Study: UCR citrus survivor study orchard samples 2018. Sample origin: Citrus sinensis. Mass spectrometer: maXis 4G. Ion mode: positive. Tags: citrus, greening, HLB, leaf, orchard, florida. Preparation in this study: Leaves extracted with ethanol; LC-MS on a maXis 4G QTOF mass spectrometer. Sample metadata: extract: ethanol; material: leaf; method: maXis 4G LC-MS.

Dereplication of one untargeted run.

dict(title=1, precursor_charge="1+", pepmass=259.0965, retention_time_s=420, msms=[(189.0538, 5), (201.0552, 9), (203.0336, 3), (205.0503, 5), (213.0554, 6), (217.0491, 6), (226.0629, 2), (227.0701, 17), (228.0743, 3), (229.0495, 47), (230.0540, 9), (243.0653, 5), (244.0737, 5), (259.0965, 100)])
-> The ion is C15H15O4+. Likely class: Coumarins and derivatives. Estimated probability 1.00.
Fragment ions: 189.0538 = C11H9O3+ loss of C4H6O | 201.0552 = C12H9O3+ loss of C3H6O | 203.0336 = C11H7O4+ loss of C4H8 | 205.0503 = C11H9O4+ loss of C4H6 | 213.0554 = C13H9O3+ loss of C2H6O | 217.0491 = C12H9O4+ loss of C3H6 | 227.0701 = C14H11O3+ loss of CH4O | 229.0495 = C13H9O4+ loss of C2H6 | 243.0653 = C14H11O4+ loss of CH4 | 244.0737 = C14H12O4+• | 259.0965 = C15H15O4+ (precursor)

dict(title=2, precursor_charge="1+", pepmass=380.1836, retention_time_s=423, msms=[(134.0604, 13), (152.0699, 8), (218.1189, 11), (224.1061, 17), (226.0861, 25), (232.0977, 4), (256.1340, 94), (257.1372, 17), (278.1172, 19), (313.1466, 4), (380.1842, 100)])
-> Ion C21H27NNaO4+, likely [M+Na]+ of C21H27NO4; structure open. Likely class: Quinolines and derivatives. Estimated probability 0.92.
Fragment ions: 134.0604 = C8H8NO+ | 152.0699 = C8H10NO2+ | 224.1061 = C15H14NO+ loss of C6H13NaO3 | 226.0861 = C14H12NO2+ loss of C7H15NaO2 | 232.0977 = C13H14NO3+ loss of C8H13NaO | 256.1340 = C16H18NO2+ loss of C5H9NaO2 | 278.1172 = C18H16NO2+ loss of C3H11NaO2 | 380.1842 = C21H27NNaO4+ (precursor)

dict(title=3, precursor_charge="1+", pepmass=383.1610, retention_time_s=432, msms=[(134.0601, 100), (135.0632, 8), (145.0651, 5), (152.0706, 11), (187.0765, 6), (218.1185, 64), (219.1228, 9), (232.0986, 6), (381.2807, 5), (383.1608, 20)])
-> Ion C21H23N2O5+, likely [M+H]+ of C21H22N2O5; structure open. Estimated probability 0.95.
Fragment ions: 134.0601 = C8H8NO+ | 145.0651 = C10H9O+ | 152.0706 = C8H10NO2+ | 383.1608 = C21H23N2O5+ (precursor)

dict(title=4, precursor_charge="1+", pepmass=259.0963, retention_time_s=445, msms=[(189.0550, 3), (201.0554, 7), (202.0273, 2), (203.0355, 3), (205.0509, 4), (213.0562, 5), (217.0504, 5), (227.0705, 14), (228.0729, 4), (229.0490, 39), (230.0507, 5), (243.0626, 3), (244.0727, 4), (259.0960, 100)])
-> The ion is C15H15O4+. May be an in-source fragment. Estimated probability 0.91.
Fragment ions: 189.0550 = C11H9O3+ loss of C4H6O | 201.0554 = C12H9O3+ loss of C3H6O | 217.0504 = C12H9O4+ loss of C3H6 | 227.0705 = C14H11O3+ loss of CH4O | 229.0490 = C13H9O4+ loss of C2H6 | 244.0727 = C14H12O4+• | 259.0960 = C15H15O4+ (precursor)

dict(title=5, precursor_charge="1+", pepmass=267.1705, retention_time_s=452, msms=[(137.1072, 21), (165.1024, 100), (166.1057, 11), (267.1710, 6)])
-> The ion is C14H23N2O3+. Estimated probability 0.99.
Fragment ions: 137.1072 = C8H13N2+ loss of C6H10O3 | 165.1024 = C9H13N2O+ loss of C5H10O2 | 267.1710 = C14H23N2O3+ (precursor)

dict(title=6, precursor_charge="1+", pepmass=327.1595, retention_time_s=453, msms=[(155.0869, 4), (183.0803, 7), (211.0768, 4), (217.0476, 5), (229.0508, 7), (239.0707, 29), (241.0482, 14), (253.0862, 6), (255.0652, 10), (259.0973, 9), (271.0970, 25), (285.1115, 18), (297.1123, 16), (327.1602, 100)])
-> Ion C20H23O4+, likely [M+H]+ of C20H22O4; structure open. Estimated probability 0.98.
Fragment ions: 183.0803 = C13H11O+ loss of C7H12O3 | 239.0707 = C15H11O3+ loss of C5H12O | 253.0862 = C16H13O3+ loss of C4H10O | 255.0652 = C15H11O4+ loss of C5H12 | 259.0973 = C15H15O4+ loss of C5H8 | 271.0970 = C16H15O4+ loss of C4H8 | 285.1115 = C17H17O4+ loss of C3H6 | 297.1123 = C18H17O4+ loss of C2H6 | 327.1602 = C20H23O4+ (precursor)
Ranked candidates for C20H22O4 [M+H]+: Dentatin, C=CC(C)(C)c1c2c(c(OC)c3ccc(=O)oc13)C=CC(C)(C)O2 (0.29) | C=CC(C)(C)c1c(OC)c2c(c3ccc(=O)oc13)OC(C)(C)C=C2 (0.17) | something else (0.54)

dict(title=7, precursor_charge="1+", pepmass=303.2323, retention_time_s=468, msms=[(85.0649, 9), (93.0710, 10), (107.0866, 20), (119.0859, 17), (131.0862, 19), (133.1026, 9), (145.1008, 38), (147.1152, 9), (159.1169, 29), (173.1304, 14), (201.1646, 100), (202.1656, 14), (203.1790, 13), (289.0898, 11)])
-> The ion is C20H31O2+. Likely class: Prenol lipids. Estimated probability 1.00.
Fragment ions: 85.0649 = C5H9O+ | 119.0859 = C9H11+ loss of C11H20O2 | 131.0862 = C10H11+ loss of C10H20O2 | 145.1008 = C11H13+ loss of C9H18O2 | 159.1169 = C12H15+ loss of C8H16O2 | 201.1646 = C15H21+ loss of C5H10O2 | 203.1790 = C15H23+ loss of C5H8O2

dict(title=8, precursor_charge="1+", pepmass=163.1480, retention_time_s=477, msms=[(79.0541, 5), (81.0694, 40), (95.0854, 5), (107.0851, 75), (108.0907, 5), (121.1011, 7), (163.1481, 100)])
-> The ion is C12H19+. Estimated probability 1.00.
Fragment ions: 79.0541 = C6H7+ loss of C6H12 | 81.0694 = C6H9+ loss of C6H10 | 95.0854 = C7H11+ loss of C5H8 | 107.0851 = C8H11+ loss of C4H8 | 121.1011 = C9H13+ loss of C3H6 | 163.1481 = C12H19+ (precursor)

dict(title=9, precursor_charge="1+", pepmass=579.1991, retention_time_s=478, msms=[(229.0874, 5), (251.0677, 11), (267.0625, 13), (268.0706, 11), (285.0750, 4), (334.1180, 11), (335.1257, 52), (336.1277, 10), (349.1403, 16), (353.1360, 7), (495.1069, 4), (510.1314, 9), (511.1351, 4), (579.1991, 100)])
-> Ion C33H32NaO8+, likely [M+Na]+ of C33H32O8; structure open. Estimated probability 0.96.
Fragment ions: 251.0677 = C14H12NaO3+ | 267.0625 = C14H12NaO4+ | 268.0706 = C14H13NaO4+• | 285.0750 = C16H13O5+ | 334.1180 = C19H19NaO4+• | 335.1257 = C19H20NaO4+ | 349.1403 = C20H22NaO4+ | 353.1360 = C19H22NaO5+ | 579.1991 = C33H32NaO8+ (precursor)
Ranked candidates for C33H32O8 [M+Na]+: C=CC(C)(C)c1c2c(c(OC3c4c(ccc5ccc(=O)oc45)OC(C)(C)C3O)c3ccc(=O)oc13)C=CC(C)(C)O2 (0.09) | C=CC(C)(C)c1c2c(cc3ccc(=O)oc13)C(OC1c3c(ccc4ccc(=O)oc34)OC(C)(C)C1O)=CC(C)(C)O2 (0.03) | something else (0.88)

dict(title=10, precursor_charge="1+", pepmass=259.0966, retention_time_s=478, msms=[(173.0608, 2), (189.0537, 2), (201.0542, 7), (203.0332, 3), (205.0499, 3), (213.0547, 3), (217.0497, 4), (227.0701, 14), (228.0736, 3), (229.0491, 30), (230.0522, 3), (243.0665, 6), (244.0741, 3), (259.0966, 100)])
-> Ion C15H15O4+, likely [M+H]+ of C15H14O4; structure open. Likely class: Coumarins and derivatives. Estimated probability 0.91.
Fragment ions: 189.0537 = C11H9O3+ loss of C4H6O | 201.0542 = C12H9O3+ loss of C3H6O | 203.0332 = C11H7O4+ loss of C4H8 | 205.0499 = C11H9O4+ loss of C4H6 | 213.0547 = C13H9O3+ loss of C2H6O | 217.0497 = C12H9O4+ loss of C3H6 | 227.0701 = C14H11O3+ loss of CH4O | 229.0491 = C13H9O4+ loss of C2H6 | 259.0966 = C15H15O4+ (precursor)
Ranked candidates for C15H14O4 [M+H]+: Xanthoxyletin, COc1c2c(cc3oc(=O)ccc13)OC(C)(C)C=C2 (0.24) | 5-Methoxyseselin, COc1cc2c(c3oc(=O)ccc13)C=CC(C)(C)O2 (0.07) | something else (0.69)

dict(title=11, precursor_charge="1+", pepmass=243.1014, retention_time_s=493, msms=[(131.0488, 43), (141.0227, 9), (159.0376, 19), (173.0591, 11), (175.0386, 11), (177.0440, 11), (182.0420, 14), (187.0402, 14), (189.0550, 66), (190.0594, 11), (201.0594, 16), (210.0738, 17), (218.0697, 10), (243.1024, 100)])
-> The ion is C15H15O3+. Likely class: Coumarins and derivatives. Estimated probability 0.99.
Fragment ions: 131.0488 = C9H7O+ loss of C6H8O2 | 173.0591 = C11H9O2+ loss of C4H6O | 175.0386 = C10H7O3+ loss of C5H8 | 189.0550 = C11H9O3+ loss of C4H6 | 243.1024 = C15H15O3+ (precursor)
Ranked candidates for C15H16O4 [M+H-H2O]+: Auraptenol, C=C(C)C(O)Cc1c(OC)ccc2ccc(=O)oc12 (0.21) | something else (0.79)

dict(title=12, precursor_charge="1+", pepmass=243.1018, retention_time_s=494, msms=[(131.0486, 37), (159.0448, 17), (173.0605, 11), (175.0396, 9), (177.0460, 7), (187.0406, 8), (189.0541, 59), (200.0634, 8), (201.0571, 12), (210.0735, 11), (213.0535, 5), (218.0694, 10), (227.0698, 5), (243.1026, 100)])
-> The ion is C15H15O3+. Likely class: Coumarins and derivatives. Estimated probability 1.00.
Fragment ions: 131.0486 = C9H7O+ loss of C6H8O2 | 159.0448 = C10H7O2+ loss of C5H8O | 173.0605 = C11H9O2+ loss of C4H6O | 175.0396 = C10H7O3+ loss of C5H8 | 189.0541 = C11H9O3+ loss of C4H6 | 227.0698 = C14H11O3+ loss of CH4 | 243.1026 = C15H15O3+ (precursor)

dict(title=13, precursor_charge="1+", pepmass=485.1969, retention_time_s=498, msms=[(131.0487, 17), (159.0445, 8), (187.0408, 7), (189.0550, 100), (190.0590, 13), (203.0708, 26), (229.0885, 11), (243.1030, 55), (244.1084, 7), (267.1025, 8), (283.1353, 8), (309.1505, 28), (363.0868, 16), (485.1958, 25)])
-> The ion is C30H29O6+. Likely class: Coumarins and derivatives. Estimated probability 0.95.
Fragment ions: 131.0487 = C9H7O+ | 159.0445 = C10H7O2+ | 189.0550 = C11H9O3+ | 203.0708 = C12H11O3+ | 363.0868 = C21H15O6+ loss of C9H14 | 485.1958 = C30H29O6+ (precursor)

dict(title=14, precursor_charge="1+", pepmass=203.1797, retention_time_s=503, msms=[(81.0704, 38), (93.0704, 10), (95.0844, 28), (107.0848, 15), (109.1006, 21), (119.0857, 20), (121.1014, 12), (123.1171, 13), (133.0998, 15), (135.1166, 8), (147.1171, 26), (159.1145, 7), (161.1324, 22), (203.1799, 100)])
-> The ion is C15H23+. Estimated probability 1.00.
Fragment ions: 81.0704 = C6H9+ loss of C9H14 | 93.0704 = C7H9+ loss of C8H14 | 107.0848 = C8H11+ loss of C7H12 | 109.1006 = C8H13+ loss of C7H10 | 119.0857 = C9H11+ loss of C6H12 | 121.1014 = C9H13+ loss of C6H10 | 123.1171 = C9H15+ loss of C6H8 | 135.1166 = C10H15+ loss of C5H8 | 147.1171 = C11H15+ loss of C4H8 | 161.1324 = C12H17+ loss of C3H6 | 203.1799 = C15H23+ (precursor)

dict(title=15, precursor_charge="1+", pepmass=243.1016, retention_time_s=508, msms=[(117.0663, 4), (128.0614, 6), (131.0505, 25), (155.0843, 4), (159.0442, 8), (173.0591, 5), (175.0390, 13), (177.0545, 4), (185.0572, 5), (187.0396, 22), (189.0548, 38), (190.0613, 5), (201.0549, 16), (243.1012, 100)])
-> The ion is C15H15O3+. Likely class: Coumarins and derivatives. Estimated probability 1.00.
Fragment ions: 128.0614 = C10H8+• | 159.0442 = C10H7O2+ loss of C5H8O | 173.0591 = C11H9O2+ loss of C4H6O | 175.0390 = C10H7O3+ loss of C5H8 | 177.0545 = C10H9O3+ loss of C5H6 | 187.0396 = C11H7O3+ loss of C4H8 | 189.0548 = C11H9O3+ loss of C4H6 | 201.0549 = C12H9O3+ loss of C3H6 | 243.1012 = C15H15O3+ (precursor)

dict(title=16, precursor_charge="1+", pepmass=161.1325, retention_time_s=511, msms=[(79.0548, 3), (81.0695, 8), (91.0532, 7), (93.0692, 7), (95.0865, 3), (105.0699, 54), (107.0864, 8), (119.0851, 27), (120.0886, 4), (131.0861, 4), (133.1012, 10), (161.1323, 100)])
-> The ion is C12H17+. Estimated probability 0.99.
Fragment ions: 79.0548 = C6H7+ loss of C6H10 | 81.0695 = C6H9+ loss of C6H8 | 91.0532 = C7H7+ loss of C5H10 | 93.0692 = C7H9+ loss of C5H8 | 105.0699 = C8H9+ loss of C4H8 | 107.0864 = C8H11+ loss of C4H6 | 119.0851 = C9H11+ loss of C3H6 | 131.0861 = C10H11+ loss of C2H6 | 133.1012 = C10H13+ loss of C2H4 | 161.1323 = C12H17+ (precursor)

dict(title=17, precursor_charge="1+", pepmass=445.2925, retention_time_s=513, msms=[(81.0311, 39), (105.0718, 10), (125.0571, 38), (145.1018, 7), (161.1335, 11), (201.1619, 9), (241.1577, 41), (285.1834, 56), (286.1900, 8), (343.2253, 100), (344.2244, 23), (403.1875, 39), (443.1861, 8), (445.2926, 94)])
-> Ion C25H42NaO5+, likely [M+Na]+ of C25H42O5; structure open. Likely class: Prenol lipids. Estimated probability 0.93.
Fragment ions: 81.0311 = C3H6NaO+ | 125.0571 = C5H10NaO2+ | 145.1018 = C11H13+ | 241.1577 = C17H21O+ | 285.1834 = C17H26NaO2+ loss of C8H16O3 | 445.2926 = C25H42NaO5+ (precursor)

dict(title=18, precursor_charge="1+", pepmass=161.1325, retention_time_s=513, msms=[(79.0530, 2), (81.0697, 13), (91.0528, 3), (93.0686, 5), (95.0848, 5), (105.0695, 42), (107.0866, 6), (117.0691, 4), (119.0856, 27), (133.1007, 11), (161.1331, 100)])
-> The ion is C12H17+. Estimated probability 0.99.
Fragment ions: 81.0697 = C6H9+ loss of C6H8 | 95.0848 = C7H11+ loss of C5H6 | 105.0695 = C8H9+ loss of C4H8 | 117.0691 = C9H9+ loss of C3H8 | 119.0856 = C9H11+ loss of C3H6 | 133.1007 = C10H13+ loss of C2H4 | 161.1331 = C12H17+ (precursor)

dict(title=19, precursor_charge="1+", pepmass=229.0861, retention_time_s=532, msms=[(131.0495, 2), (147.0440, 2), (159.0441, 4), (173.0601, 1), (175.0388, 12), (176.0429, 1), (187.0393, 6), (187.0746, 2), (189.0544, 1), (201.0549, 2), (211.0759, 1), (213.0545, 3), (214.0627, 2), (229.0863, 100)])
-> The ion is C14H13O3+. Likely class: Coumarins and derivatives. Estimated probability 1.00.
Fragment ions: 131.0495 = C9H7O+ loss of C5H6O2 | 147.0440 = C9H7O2+ loss of C5H6O | 159.0441 = C10H7O2+ loss of C4H6O | 173.0601 = C11H9O2+ loss of C3H4O | 175.0388 = C10H7O3+ loss of C4H6 | 187.0393 = C11H7O3+ loss of C3H6 | 187.0746 = C12H11O2+ loss of C2H2O | 189.0544 = C11H9O3+ loss of C3H4 | 201.0549 = C12H9O3+ loss of C2H4 | 211.0759 = C14H11O2+ loss of H2O | 213.0545 = C13H9O3+ loss of CH4 | 214.0627 = C13H10O3+• | 229.0863 = C14H13O3+ (precursor)

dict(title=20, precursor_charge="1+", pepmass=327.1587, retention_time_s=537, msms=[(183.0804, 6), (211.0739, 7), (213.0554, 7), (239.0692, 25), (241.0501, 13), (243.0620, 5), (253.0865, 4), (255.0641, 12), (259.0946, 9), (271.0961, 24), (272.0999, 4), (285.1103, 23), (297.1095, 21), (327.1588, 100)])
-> Ion C20H23O4+, likely [M+H]+ of C20H22O4; structure open. Estimated probability 0.99.
Fragment ions: 183.0804 = C13H11O+ loss of C7H12O3 | 213.0554 = C13H9O3+ loss of C7H14O | 239.0692 = C15H11O3+ loss of C5H12O | 241.0501 = C14H9O4+ loss of C6H14 | 253.0865 = C16H13O3+ loss of C4H10O | 255.0641 = C15H11O4+ loss of C5H12 | 271.0961 = C16H15O4+ loss of C4H8 | 327.1588 = C20H23O4+ (precursor)
Ranked candidates for C20H22O4 [M+H]+: Dentatin, C=CC(C)(C)c1c2c(c(OC)c3ccc(=O)oc13)C=CC(C)(C)O2 (0.29) | C=CC(C)(C)c1c(OC)c2c(c3ccc(=O)oc13)OC(C)(C)C=C2 (0.17) | something else (0.54)

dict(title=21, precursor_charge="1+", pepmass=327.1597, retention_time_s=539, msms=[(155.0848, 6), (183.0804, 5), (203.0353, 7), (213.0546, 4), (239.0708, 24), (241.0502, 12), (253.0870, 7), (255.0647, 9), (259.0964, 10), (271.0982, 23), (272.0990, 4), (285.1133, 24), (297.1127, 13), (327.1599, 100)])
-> Ion C20H23O4+, likely [M+H]+ of C20H22O4; structure open. Estimated probability 0.98.
Fragment ions: 155.0848 = C12H11+ loss of C8H12O4 | 183.0804 = C13H11O+ loss of C7H12O3 | 213.0546 = C13H9O3+ loss of C7H14O | 239.0708 = C15H11O3+ loss of C5H12O | 241.0502 = C14H9O4+ loss of C6H14 | 255.0647 = C15H11O4+ loss of C5H12 | 259.0964 = C15H15O4+ loss of C5H8 | 297.1127 = C18H17O4+ loss of C2H6 | 327.1599 = C20H23O4+ (precursor)
Ranked candidates for C20H22O4 [M+H]+: Dentatin, C=CC(C)(C)c1c2c(c(OC)c3ccc(=O)oc13)C=CC(C)(C)O2 (0.29) | C=CC(C)(C)c1c(OC)c2c(c3ccc(=O)oc13)OC(C)(C)C=C2 (0.17) | something else (0.54)

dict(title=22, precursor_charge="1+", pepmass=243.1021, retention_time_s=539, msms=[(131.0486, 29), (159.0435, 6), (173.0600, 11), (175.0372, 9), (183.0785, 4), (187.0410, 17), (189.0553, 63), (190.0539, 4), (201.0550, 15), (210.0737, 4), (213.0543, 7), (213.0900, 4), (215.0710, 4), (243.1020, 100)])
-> The ion is C15H15O3+. Likely class: Coumarins and derivatives. Estimated probability 1.00.
Fragment ions: 131.0486 = C9H7O+ loss of C6H8O2 | 159.0435 = C10H7O2+ loss of C5H8O | 173.0600 = C11H9O2+ loss of C4H6O | 189.0553 = C11H9O3+ loss of C4H6 | 201.0550 = C12H9O3+ loss of C3H6 | 213.0543 = C13H9O3+ loss of C2H6 | 213.0900 = C14H13O2+ loss of CH2O | 215.0710 = C13H11O3+ loss of C2H4 | 243.1020 = C15H15O3+ (precursor)

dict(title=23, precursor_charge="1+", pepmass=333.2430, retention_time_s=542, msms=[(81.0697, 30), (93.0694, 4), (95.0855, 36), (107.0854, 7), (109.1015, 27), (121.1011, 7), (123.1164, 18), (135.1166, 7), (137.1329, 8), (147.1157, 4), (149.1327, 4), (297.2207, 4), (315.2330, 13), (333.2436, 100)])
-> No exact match. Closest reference: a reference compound, CC(=CCCC(C)C1CCC(C)C12CC=C(C)C(O)C2)CO ([M+H-H2O]+ 289.2526), shifted by +43.9898 (+CO2). (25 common, 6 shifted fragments) That gives C21H33O3+. Treat the relationship as a lead only.
Fragment ions: 81.0697 = C6H9+ | 93.0694 = C7H9+ | 95.0855 = C7H11+ | 107.0854 = C8H11+ | 109.1015 = C8H13+ | 121.1011 = C9H13+ | 123.1164 = C9H15+ | 135.1166 = C10H15+ loss of C11H18O3 | 137.1329 = C10H17+ loss of C11H16O3 | 149.1327 = C11H17+ loss of C10H16O3 | 333.2436 = C21H33O3+ (precursor)

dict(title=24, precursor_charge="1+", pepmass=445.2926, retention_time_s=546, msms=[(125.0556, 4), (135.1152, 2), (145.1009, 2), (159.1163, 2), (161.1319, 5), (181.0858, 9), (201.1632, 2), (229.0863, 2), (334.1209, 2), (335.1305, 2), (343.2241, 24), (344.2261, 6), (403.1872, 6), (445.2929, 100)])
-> Ion C25H42NaO5+, likely [M+Na]+ of C25H42O5; structure open. Likely class: Prenol lipids. Estimated probability 0.94.
Fragment ions: 145.1009 = C11H13+ | 159.1163 = C12H15+ | 161.1319 = C12H17+ | 181.0858 = C10H13O3+ | 201.1632 = C15H21+ | 343.2241 = C20H32NaO3+ loss of C5H10O2 | 445.2929 = C25H42NaO5+ (precursor)

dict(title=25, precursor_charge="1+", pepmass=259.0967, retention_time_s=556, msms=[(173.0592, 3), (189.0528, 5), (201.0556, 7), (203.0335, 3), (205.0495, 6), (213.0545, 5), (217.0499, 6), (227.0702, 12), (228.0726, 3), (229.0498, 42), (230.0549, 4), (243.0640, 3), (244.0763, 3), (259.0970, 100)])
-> Ion C15H15O4+, likely [M+H]+ of C15H14O4; structure open. Likely class: Coumarins and derivatives. Estimated probability 0.90.
Fragment ions: 173.0592 = C11H9O2+ loss of C4H6O2 | 203.0335 = C11H7O4+ loss of C4H8 | 205.0495 = C11H9O4+ loss of C4H6 | 213.0545 = C13H9O3+ loss of C2H6O | 217.0499 = C12H9O4+ loss of C3H6 | 227.0702 = C14H11O3+ loss of CH4O | 229.0498 = C13H9O4+ loss of C2H6 | 259.0970 = C15H15O4+ (precursor)
Ranked candidates for C15H14O4 [M+H]+: Xanthoxyletin, COc1c2c(cc3oc(=O)ccc13)OC(C)(C)C=C2 (0.24) | 5-Methoxyseselin, COc1cc2c(c3oc(=O)ccc13)C=CC(C)(C)O2 (0.07) | something else (0.69)

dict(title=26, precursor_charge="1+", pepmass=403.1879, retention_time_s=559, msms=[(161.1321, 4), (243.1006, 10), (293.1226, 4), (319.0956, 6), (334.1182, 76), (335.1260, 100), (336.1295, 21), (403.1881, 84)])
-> Ion C24H28NaO4+, likely [M+Na]+ of C24H28O4; structure open. Estimated probability 0.96.
Fragment ions: 161.1321 = C12H17+ | 243.1006 = C15H15O3+ loss of C9H13NaO | 334.1182 = C19H19NaO4+• | 335.1260 = C19H20NaO4+ loss of C5H8 | 403.1881 = C24H28NaO4+ (precursor)
Ranked candidates for C24H28O4 [M+Na]+: Ponfolin, C=CC(C)(C)Oc1c2c(c(C(C)(C)C=C)c3oc(=O)ccc13)OC(C)(C)C=C2 (0.26) | Clausarin, C=CC(C)(C)c1cc2c(O)c3c(c(C(C)(C)C=C)c2oc1=O)OC(C)(C)C=C3 (0.04) | something else (0.70)

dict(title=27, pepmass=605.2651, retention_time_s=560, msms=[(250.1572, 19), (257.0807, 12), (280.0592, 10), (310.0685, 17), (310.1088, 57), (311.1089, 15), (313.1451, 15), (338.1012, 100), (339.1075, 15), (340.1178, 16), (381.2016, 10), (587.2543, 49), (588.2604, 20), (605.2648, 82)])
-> Not annotated.

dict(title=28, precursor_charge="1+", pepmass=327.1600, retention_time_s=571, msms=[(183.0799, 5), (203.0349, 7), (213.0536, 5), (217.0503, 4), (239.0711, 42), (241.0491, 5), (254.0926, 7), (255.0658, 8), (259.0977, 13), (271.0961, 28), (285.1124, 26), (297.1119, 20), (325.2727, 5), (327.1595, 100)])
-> Ion C20H23O4+, likely [M+H]+ of C20H22O4; structure open. Estimated probability 0.95.
Fragment ions: 183.0799 = C13H11O+ loss of C7H12O3 | 213.0536 = C13H9O3+ loss of C7H14O | 217.0503 = C12H9O4+ loss of C8H14 | 239.0711 = C15H11O3+ loss of C5H12O | 241.0491 = C14H9O4+ loss of C6H14 | 255.0658 = C15H11O4+ loss of C5H12 | 271.0961 = C16H15O4+ loss of C4H8 | 285.1124 = C17H17O4+ loss of C3H6 | 297.1119 = C18H17O4+ loss of C2H6 | 327.1595 = C20H23O4+ (precursor)
Ranked candidates for C20H22O4 [M+H]+: Dentatin, C=CC(C)(C)c1c2c(c(OC)c3ccc(=O)oc13)C=CC(C)(C)O2 (0.29) | C=CC(C)(C)c1c(OC)c2c(c3ccc(=O)oc13)OC(C)(C)C=C2 (0.17) | something else (0.54)

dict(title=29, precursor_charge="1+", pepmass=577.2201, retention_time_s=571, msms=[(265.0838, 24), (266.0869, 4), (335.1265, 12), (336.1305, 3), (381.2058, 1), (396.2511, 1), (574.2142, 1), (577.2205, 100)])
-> Ion C34H34NaO7+, likely [M+Na]+ of C34H34O7; structure open. Likely class: Coumarins and derivatives. Estimated probability 0.99.
Fragment ions: 265.0838 = C15H14NaO3+ | 381.2058 = C24H29O4+ loss of C10H5NaO3 | 577.2205 = C34H34NaO7+ (precursor)
Ranked candidates for C34H34O7 [M+Na]+: C=CC(C)(C)c1c2c3c(c4ccc(=O)oc14)OC(C)(C=Cc1c(OC)ccc4ccc(=O)oc14)CC3CC(C)(C)O2 (0.12) | C=CC(C)(C)c1c2c3c(c4ccc(=O)oc14)OC(C)(C=Cc1cc4ccc(=O)oc4cc1OC)CC3CC(C)(C)O2 (in silico) (0.07) | something else (0.81)

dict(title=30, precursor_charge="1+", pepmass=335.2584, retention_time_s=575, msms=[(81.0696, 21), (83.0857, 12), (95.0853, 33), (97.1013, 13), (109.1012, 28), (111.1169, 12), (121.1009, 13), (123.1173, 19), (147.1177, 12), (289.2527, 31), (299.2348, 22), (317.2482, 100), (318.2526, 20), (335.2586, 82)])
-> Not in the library, but it fragments like 5-[(8aS)-2,5,5,8a-tetramethyl-3-oxo-4a,6,7,8-tetrahydro-4H-naphthalen-1-yl]-3-methylpentanoic acid (CC(CC=C1C(C)C(=O)CC2C(C)(C)CCCC12C)CC(=O)O) offset by +14.0157 = +CH2. 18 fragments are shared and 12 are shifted. So [M+H]+ of C21H34O3. The link is tentative.
Fragment ions: 81.0696 = C6H9+ | 83.0857 = C6H11+ | 95.0853 = C7H11+ | 97.1013 = C7H13+ | 109.1012 = C8H13+ | 111.1169 = C8H15+ | 121.1009 = C9H13+ | 123.1173 = C9H15+ | 147.1177 = C11H15+ loss of C10H20O3 | 289.2527 = C20H33O+ loss of CH2O2 | 317.2482 = C21H33O2+ loss of H2O | 335.2586 = C21H35O3+ (precursor)

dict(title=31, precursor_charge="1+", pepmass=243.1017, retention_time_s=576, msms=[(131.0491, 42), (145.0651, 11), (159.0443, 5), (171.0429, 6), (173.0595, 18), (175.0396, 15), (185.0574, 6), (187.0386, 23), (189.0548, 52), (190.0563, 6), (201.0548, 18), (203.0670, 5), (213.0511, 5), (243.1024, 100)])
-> The ion is C15H15O3+. Likely class: Coumarins and derivatives. Estimated probability 1.00.
Fragment ions: 131.0491 = C9H7O+ loss of C6H8O2 | 145.0651 = C10H9O+ loss of C5H6O2 | 159.0443 = C10H7O2+ loss of C5H8O | 173.0595 = C11H9O2+ loss of C4H6O | 175.0396 = C10H7O3+ loss of C5H8 | 187.0386 = C11H7O3+ loss of C4H8 | 189.0548 = C11H9O3+ loss of C4H6 | 201.0548 = C12H9O3+ loss of C3H6 | 243.1024 = C15H15O3+ (precursor)

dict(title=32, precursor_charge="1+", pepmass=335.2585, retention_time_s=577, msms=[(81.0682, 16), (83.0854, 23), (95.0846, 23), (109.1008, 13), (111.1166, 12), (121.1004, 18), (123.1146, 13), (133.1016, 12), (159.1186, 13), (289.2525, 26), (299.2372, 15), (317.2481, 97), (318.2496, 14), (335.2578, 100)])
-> The ion is C21H35O3+. Estimated probability 0.99.
Fragment ions: 83.0854 = C6H11+ | 95.0846 = C7H11+ | 109.1008 = C8H13+ | 111.1166 = C8H15+ | 121.1004 = C9H13+ | 133.1016 = C10H13+ | 289.2525 = C20H33O+ loss of CH2O2 | 299.2372 = C21H31O+ loss of 2 H2O | 317.2481 = C21H33O2+ loss of H2O | 335.2578 = C21H35O3+ (precursor)

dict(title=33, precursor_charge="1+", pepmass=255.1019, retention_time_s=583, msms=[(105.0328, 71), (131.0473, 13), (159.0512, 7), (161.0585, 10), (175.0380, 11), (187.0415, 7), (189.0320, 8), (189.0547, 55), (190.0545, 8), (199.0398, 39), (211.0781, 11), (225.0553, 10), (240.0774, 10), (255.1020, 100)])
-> The ion is C16H15O3+. Estimated probability 1.00.
Fragment ions: 105.0328 = C7H5O+ loss of C9H10O2 | 175.0380 = C10H7O3+ loss of C6H8 | 189.0547 = C11H9O3+ loss of C5H6 | 199.0398 = C12H7O3+ loss of C4H8 | 225.0553 = C14H9O3+ loss of C2H6 | 240.0774 = C15H12O3+• | 255.1020 = C16H15O3+ (precursor)
Ranked candidates for C16H14O3 [M+H]+: 3-(alpha,alpha-dimethylallyl)psoralen, C=CC(C)(C)c1cc2cc3ccoc3cc2oc1=O (0.34) | Ketoprofen, CC(C(=O)O)c1cccc(C(=O)c2ccccc2)c1 (0.09) | something else (0.57)
